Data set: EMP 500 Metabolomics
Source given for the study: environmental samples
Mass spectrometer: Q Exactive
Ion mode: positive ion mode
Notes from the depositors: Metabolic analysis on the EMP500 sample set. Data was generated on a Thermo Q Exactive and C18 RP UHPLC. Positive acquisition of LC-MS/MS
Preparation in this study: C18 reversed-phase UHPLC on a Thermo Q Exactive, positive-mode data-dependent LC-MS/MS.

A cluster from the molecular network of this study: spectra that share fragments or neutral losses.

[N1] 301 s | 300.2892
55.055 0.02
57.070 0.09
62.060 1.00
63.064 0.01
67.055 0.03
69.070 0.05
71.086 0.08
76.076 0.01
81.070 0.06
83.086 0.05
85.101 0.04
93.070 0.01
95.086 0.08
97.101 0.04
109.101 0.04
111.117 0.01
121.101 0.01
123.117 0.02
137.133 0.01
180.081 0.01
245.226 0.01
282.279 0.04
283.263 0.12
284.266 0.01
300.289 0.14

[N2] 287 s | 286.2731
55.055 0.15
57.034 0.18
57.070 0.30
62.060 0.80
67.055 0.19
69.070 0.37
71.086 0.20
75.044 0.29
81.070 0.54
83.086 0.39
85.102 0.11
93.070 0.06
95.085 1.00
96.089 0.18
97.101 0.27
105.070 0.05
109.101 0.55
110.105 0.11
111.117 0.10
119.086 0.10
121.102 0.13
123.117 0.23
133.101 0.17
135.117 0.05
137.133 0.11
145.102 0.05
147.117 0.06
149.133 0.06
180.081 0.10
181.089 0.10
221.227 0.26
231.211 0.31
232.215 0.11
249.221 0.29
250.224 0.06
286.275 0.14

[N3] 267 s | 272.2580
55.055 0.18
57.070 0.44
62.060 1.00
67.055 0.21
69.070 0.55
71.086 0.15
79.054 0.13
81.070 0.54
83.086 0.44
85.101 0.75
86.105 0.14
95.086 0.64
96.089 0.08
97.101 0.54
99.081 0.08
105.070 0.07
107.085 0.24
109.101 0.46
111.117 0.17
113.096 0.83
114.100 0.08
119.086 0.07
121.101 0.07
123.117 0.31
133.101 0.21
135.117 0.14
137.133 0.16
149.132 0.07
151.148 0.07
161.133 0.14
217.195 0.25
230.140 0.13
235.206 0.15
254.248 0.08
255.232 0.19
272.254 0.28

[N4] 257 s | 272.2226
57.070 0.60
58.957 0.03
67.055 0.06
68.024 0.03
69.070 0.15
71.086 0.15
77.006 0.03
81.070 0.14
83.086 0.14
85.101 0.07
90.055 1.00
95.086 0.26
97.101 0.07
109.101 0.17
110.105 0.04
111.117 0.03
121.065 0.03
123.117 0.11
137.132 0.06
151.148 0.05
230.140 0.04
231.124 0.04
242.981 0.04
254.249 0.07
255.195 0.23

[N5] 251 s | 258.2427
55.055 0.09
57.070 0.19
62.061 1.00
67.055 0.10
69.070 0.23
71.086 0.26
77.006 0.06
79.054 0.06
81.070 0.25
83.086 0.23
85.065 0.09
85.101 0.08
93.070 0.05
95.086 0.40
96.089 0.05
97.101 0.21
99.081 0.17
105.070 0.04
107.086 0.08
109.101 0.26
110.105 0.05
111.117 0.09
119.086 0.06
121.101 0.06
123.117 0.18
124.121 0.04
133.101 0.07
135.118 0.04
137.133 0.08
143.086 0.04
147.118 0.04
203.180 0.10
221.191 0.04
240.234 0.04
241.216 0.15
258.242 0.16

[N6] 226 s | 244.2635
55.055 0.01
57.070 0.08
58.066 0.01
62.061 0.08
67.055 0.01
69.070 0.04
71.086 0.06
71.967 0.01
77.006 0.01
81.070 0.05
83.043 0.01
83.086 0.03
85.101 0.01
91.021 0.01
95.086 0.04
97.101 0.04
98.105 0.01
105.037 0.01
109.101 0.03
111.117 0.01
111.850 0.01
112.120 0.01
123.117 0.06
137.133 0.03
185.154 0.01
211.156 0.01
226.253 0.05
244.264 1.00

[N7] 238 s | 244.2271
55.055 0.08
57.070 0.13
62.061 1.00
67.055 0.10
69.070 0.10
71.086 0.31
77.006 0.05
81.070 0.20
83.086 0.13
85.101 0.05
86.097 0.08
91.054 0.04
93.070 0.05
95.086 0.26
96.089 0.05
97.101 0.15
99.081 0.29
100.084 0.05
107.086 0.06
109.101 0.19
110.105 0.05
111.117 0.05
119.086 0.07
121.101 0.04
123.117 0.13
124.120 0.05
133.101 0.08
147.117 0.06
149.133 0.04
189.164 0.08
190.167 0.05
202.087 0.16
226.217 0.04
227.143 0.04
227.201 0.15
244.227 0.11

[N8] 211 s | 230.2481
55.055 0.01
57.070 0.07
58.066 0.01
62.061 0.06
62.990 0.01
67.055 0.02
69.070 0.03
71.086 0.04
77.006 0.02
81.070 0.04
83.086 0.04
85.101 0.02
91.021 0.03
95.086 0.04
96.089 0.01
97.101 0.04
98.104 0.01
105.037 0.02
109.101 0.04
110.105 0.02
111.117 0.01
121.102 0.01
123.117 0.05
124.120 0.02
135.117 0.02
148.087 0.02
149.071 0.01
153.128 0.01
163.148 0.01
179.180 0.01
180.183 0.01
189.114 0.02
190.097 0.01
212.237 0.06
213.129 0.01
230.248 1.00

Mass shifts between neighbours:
N5 - N7: 14.016 (+CH2)
N3 - N5: 14.015 (+CH2)
N2 - N5: 28.030 (+C2H4)
N1 - N5: 42.046 (+C3H6)
N5 - N6: 13.979 (+O -H2)
N5 - N8: 27.995 (+CO)
N4 - N7: 27.995 (+CO)

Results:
N5: Fragments are those of a N-acylethanolamine. Mass fits NAE 13:0, C15H31NO2, as [M+H]+.
N7: N-acylethanolamine; NAE 12:0; C14H29NO2; [M+H]+.
N3: [M+H]+ of NAE 14:0, C16H33NO2 (rule-based lipid annotation).
N2: Lipid: NAE 15:0 (C17H35NO2, [M+H]+). Branching and the place of the chain on the backbone are not determined.
N1: Peaks explained: 283.263 C18H35O2+, 95.086 C7H11+, 81.070 C6H9+, 71.086 C5H11+, 62.060 C2H8NO+, 57.070 C4H9+. [M+H]+, C18H37NO2, CCCCCCCCCCCCCCCC(=O)NCCO, Palmitoylethanolamide [level 2] Lipid shorthand: NAE 16:0. The spectrum does not place double bonds or branches.
N6: C15H34NO+; most likely C15H33NO as [M+H]+. No structure assigned.
N8: Composition C14H32NO+; not identified further.
N4: Composition C15H30NO3+; not identified further. (p = 0.99)
